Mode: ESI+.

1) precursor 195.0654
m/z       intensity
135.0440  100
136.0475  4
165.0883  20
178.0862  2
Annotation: Ion C10H11O4+, likely [M+H]+ of C10H10O4; structure open. Retention 2.3 min.
Chance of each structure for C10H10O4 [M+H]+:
  Piperonyl acetate, CC(=O)OCc1ccc2c(c1)OCO2: 43%
  3-deoxoisoochracinic acid, O=C(O)CC1OCc2c(O)cccc21: 3%
  3-(1,3-benzodioxol-5-yl)propanoic acid, O=C(O)CCc1ccc2c(c1)OCO2: 3%
  other: 51%
Fragment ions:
  135.0440: C8H7O2+ (C2H4O2 lost)

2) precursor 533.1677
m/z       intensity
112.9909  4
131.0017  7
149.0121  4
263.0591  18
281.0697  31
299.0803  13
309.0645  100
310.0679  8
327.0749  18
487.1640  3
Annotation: No confident match or formula. Retention 2.4 min.

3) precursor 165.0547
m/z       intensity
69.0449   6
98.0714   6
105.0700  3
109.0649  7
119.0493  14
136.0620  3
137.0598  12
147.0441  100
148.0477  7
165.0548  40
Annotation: Composition C9H9O3+; not identified further. Possibly formed in the source. Retention 2.4 min.
Fragment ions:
  165.0548: C9H9O3+ (precursor)
  147.0441: C9H7O2+ (H2O lost)
  137.0598: C8H9O2+ (CO lost)
  119.0493: C8H7O+ (CH2O2 lost)
  109.0649: C7H9O+ (C2O2 lost)

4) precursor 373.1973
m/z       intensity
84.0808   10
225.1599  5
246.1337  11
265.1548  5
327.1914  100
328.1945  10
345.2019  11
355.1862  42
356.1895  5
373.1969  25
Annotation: Ion C17H29N2O7+, likely [M+H]+ of C17H28N2O7; structure open. Retention 2.4 min.
Fragment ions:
  373.1969: C17H29N2O7+ (precursor)
  355.1862: C17H27N2O6+ (H2O lost)
  345.2019: C16H29N2O6+ (CO lost)
  327.1914: C16H27N2O5+ (CH2O2 lost)
  265.1548: C14H21N2O3+
  246.1337: C11H20NO5+
  225.1599: C12H21N2O2+
  84.0808: C5H10N+

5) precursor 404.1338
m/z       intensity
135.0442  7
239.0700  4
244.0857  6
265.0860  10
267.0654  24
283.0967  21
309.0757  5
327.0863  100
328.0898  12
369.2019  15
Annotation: Ion C20H22NO8+, likely [M+NH4]+ of C20H18O8; structure open. Retention 2.5 min.
Fragment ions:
  327.0863: C18H15O6+ (C2H7NO2 lost)
  309.0757: C18H13O5+ (C2H9NO3 lost)
  283.0967: C17H15O4+
  267.0654: C16H11O4+
  265.0860: C17H13O3+
  135.0442: C8H7O2+

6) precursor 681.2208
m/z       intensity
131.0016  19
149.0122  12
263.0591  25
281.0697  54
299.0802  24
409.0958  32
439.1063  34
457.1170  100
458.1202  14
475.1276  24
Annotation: No annotation. Retention 2.5 min.

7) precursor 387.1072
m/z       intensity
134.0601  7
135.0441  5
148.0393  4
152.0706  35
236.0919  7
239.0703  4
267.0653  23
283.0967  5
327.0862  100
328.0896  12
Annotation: Composition C20H19O8+; not identified further. Another ion of the same compound would help confirm this. Retention 2.5 min.
Fragment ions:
  327.0862: C18H15O6+ (C2H4O2 lost)
  283.0967: C17H15O4+
  267.0653: C16H11O4+
  135.0441: C8H7O2+

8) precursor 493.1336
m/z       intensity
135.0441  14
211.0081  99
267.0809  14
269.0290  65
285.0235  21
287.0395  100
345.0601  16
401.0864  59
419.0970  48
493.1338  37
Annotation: No annotation. Retention 2.5 min.

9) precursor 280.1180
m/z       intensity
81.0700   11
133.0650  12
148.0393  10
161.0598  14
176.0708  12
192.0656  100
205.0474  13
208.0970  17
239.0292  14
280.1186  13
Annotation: Ion C14H18NO5+, likely [M+H]+ of C14H17NO5; structure open. Retention 2.5 min.
Fragment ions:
  280.1186: C14H18NO5+ (precursor)
  208.0970: C11H14NO3+ (C3H4O2 lost)
  192.0656: C10H10NO3+ (C4H8O2 lost)
  176.0708: C10H10NO2+
  161.0598: C10H9O2+
  148.0393: C8H6NO2+
  133.0650: C9H9O+
  81.0700: C6H9+

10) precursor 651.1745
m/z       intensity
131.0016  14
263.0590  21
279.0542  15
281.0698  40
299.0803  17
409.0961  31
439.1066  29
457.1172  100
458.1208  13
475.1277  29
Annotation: Unassigned. Retention 2.6 min.

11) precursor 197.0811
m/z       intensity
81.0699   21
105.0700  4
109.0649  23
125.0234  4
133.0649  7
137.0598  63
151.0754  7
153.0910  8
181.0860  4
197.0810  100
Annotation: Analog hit: Terrein | CCCC1CC(=O)C(=O)C1=O | [M+H]+ | delta +42.0106 | +C2H2O. Likely C10H12O4, observed as [M+H]+. The link is tentative. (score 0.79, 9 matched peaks). Retention 2.6 min.
Fragment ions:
  197.0810: C10H13O4+ (precursor)
  151.0754: C9H11O2+ (CH2O2 lost)
  137.0598: C8H9O2+ (C2H4O2 lost)
  133.0649: C9H9O+ (CH2O2 + H2O lost)
  109.0649: C7H9O+ (C3H4O3 lost)
  81.0699: C6H9+

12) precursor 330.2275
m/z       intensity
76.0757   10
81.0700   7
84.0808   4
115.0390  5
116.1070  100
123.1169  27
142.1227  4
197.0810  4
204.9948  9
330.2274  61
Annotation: Ion C17H32NO5+, likely [M+H]+ of C17H31NO5; structure open. Likely class: Fatty Acyls. Retention 2.6 min.
Chance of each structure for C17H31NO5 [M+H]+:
  COCCN1C(C)(C)CC(OC(=O)CCCC(=O)O)CC1(C)C (in silico): 9%
  COCCN1C(C)(C)CC(OC(=O)CCC(=O)OC)CC1(C)C (in silico): 6%
  other: 85%
Fragment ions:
  330.2274: C17H32NO5+ (precursor)
  142.1227: C8H16NO+
  123.1169: C9H15+
  116.1070: C6H14NO+
  115.0390: C5H7O3+
  84.0808: C5H10N+
  81.0700: C6H9+
  76.0757: C3H10NO+

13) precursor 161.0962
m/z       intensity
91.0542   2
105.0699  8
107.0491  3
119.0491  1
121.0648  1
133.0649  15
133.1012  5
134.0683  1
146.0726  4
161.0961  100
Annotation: Composition C11H13O+; not identified further. Retention 2.6 min.
Fragment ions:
  161.0961: C11H13O+ (precursor)
  146.0726: C10H10O+•
  133.1012: C10H13+ (CO lost)
  133.0649: C9H9O+ (C2H4 lost)
  121.0648: C8H9O+ (C3H4 lost)
  119.0491: C8H7O+ (C3H6 lost)
  107.0491: C7H7O+ (C4H6 lost)
  105.0699: C8H9+ (C3H4O lost)
  91.0542: C7H7+ (C4H6O lost)

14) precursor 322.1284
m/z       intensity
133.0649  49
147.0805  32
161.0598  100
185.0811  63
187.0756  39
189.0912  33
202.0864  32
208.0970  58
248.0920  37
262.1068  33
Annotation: Composition C16H20NO6+; not identified further. Retention 2.6 min.
Fragment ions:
  262.1068: C14H16NO4+ (C2H4O2 lost)
  248.0920: C13H14NO4+ (C3H6O2 lost)
  208.0970: C11H14NO3+
  202.0864: C12H12NO2+
  189.0912: C12H13O2+
  187.0756: C12H11O2+
  185.0811: C9H13O4+
  161.0598: C10H9O2+
  147.0805: C10H11O+
  133.0649: C9H9O+

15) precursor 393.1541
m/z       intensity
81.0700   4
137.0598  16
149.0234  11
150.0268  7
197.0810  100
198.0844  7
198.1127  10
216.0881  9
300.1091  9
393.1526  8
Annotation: Composition C20H25O8+; not identified further. Retention 2.6 min.
Fragment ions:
  393.1526: C20H25O8+ (precursor)
  197.0810: C10H13O4+
  149.0234: C8H5O3+
  137.0598: C8H9O2+
  81.0700: C6H9+

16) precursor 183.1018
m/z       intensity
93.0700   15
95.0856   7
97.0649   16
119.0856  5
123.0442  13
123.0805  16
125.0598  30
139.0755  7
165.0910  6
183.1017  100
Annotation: Composition C10H15O3+; not identified further. Retention 2.6 min.
Fragment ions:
  183.1017: C10H15O3+ (precursor)
  165.0910: C10H13O2+ (H2O lost)
  139.0755: C8H11O2+ (C2H4O lost)
  125.0598: C7H9O2+ (C3H6O lost)
  123.0805: C8H11O+ (C2H4O2 lost)
  123.0442: C7H7O2+ (C3H8O lost)
  119.0856: C9H11+ (CH2O2 + H2O lost)
  97.0649: C6H9O+ (C4H6O2 lost)
  95.0856: C7H11+ (C3H4O3 lost)
  93.0700: C7H9+ (C3H6O3 lost)

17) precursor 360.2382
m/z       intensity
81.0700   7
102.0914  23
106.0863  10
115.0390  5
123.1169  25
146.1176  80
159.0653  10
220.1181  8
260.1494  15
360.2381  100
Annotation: Ion C18H34NO6+, likely [M+H]+ of C18H33NO6; structure open. Retention 2.7 min.
Chance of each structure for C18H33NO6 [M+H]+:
  COC(=O)CCC(=O)OC1CC(C)(C)N(OCC(C)(C)O)C(C)(C)C1: 4%
  CC(C)(O)CON1C(C)(C)CC(OC(=O)CCCC(=O)O)CC1(C)C: 3%
  CC1(C)CC(O)CC(C)(C)N1CCOCCOC(=O)CCCC(=O)O (in silico): 3%
  other: 90%
Fragment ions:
  360.2381: C18H34NO6+ (precursor)
  260.1494: C12H22NO5+
  220.1181: C9H18NO5+
  159.0653: C7H11O4+
  146.1176: C7H16NO2+
  123.1169: C9H15+
  115.0390: C5H7O3+
  106.0863: C4H12NO2+
  102.0914: C5H12NO+
  81.0700: C6H9+

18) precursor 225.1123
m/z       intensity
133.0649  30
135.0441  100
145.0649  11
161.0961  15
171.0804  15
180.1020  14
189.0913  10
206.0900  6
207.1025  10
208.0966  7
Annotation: Ion C12H17O4+, likely [M+H]+ of C12H16O4; structure open. Retention 2.7 min.
Chance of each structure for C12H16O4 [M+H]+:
  1-(1,3-Dihydro-4-hydroxy-1-isobenzofuran, CC(O)C(O)CC1OCc2c(O)cccc21: 31%
  Vaccinol L, CC(O)C(O)CCc1cccc(O)c1C=O: 12%
  Xylarinol B, CC(O)C1CC(O)c2cccc(O)c2CO1: 6%
  other: 51%
Fragment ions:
  207.1025: C12H15O3+ (H2O lost)
  189.0913: C12H13O2+ (2 H2O lost)
  171.0804: C12H11O+ (3 H2O lost)
  161.0961: C11H13O+ (CH2O2 + H2O lost)
  145.0649: C10H9O+ (C2H8O3 lost)
  135.0441: C8H7O2+ (C4H10O2 lost)
  133.0649: C9H9O+ (C3H8O3 lost)

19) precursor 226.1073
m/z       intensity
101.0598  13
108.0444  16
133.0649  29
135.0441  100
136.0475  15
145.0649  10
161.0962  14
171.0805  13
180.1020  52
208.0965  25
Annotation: Ion C11H16NO4+, likely [M+H]+ of C11H15NO4; structure open. Retention 2.7 min.
Fragment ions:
  208.0965: C11H14NO3+ (H2O lost)
  180.1020: C10H14NO2+ (CH2O2 lost)
  145.0649: C10H9O+ (CH7NO3 lost)
  135.0441: C8H7O2+ (C3H9NO2 lost)
  133.0649: C9H9O+ (C2H7NO3 lost)
  108.0444: C6H6NO+
  101.0598: C5H9O2+

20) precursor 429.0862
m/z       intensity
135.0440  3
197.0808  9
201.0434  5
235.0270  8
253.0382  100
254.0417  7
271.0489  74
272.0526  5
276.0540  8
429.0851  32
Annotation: Unknown. Retention 2.7 min.

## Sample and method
Species: Alternaria
MS platform: Q Exactive
Time: 3 weeks
Extract: ethyl acetate
Material: fungal culture extract
Method: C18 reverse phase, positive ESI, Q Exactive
Study: Chemical and Genetic Fungal Diversity
Keywords: LCMS, ALTERNARIA
